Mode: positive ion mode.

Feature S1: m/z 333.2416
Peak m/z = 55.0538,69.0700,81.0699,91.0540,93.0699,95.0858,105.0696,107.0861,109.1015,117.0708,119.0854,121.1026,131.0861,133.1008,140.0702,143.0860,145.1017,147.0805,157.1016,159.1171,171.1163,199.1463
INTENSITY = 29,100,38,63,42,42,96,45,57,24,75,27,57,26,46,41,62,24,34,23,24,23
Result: Composition C21H33O3+; not identified further. Confidence 1.00. RT = 580 s

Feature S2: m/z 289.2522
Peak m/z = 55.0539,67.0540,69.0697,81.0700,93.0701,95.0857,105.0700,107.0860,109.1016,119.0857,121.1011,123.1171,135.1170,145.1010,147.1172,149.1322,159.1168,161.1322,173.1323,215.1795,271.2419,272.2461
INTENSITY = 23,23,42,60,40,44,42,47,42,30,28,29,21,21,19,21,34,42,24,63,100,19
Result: Composition C20H33O+; not identified further. Confidence 1.00. RT = 603 s

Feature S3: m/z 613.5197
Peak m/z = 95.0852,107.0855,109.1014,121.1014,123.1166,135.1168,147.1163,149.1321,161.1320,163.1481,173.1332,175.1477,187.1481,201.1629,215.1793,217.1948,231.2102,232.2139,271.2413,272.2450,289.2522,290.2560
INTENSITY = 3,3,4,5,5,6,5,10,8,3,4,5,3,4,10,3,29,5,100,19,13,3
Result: Composition C40H69O4+; not identified further. Confidence 1.00. RT = 603 s

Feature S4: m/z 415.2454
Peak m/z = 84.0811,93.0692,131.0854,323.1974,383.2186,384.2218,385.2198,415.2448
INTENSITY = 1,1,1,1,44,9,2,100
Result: Likely formula C23H36O5 ([M+Na]+, ion C23H36NaO5+). Confidence 0.95. RT = 596 s

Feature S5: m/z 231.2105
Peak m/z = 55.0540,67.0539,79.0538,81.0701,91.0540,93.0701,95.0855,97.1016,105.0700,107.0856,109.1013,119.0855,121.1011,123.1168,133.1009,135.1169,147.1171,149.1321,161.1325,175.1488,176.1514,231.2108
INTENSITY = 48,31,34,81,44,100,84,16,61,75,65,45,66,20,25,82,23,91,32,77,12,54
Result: Fragments: 175.1488 C13H19+, 149.1321 C11H17+, 135.1169 C10H15+, 95.0855 C7H11+, 93.0701 C7H9+, 81.0701 C6H9+. Composition C17H27+; not identified further. Confidence 1.00. RT = 600 s

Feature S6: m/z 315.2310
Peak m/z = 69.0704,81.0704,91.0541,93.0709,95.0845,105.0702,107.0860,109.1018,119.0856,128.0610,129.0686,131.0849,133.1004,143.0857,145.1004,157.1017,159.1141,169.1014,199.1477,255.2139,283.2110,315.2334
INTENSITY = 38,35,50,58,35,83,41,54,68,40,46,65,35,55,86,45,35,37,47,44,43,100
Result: Composition C21H31O2+; not identified further. Confidence 1.00. RT = 599 s

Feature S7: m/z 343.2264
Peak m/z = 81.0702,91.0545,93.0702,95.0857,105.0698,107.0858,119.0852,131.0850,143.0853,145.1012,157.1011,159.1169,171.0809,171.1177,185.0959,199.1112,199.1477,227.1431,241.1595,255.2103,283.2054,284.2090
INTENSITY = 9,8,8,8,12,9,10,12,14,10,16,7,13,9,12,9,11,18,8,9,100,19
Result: Peaks explained: 283.2054 C20H27O+, 227.1431 C16H19O+, 157.1011 C12H13+, 143.0853 C11H11+. Composition C22H31O3+; not identified further. Confidence 1.00. RT = 595 s

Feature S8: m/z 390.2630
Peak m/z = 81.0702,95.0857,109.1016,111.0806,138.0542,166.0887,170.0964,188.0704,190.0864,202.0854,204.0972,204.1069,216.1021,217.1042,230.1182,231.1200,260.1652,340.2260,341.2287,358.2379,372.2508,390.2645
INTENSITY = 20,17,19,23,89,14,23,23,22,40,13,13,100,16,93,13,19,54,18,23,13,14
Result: Likely formula C23H35NO4 ([M+H]+, ion C23H36NO4+). Confidence 0.95. RT = 571 s

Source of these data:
Species: Dictyotales
Mass spectrometer: UHPLC-ESI-MS qTof
Preparation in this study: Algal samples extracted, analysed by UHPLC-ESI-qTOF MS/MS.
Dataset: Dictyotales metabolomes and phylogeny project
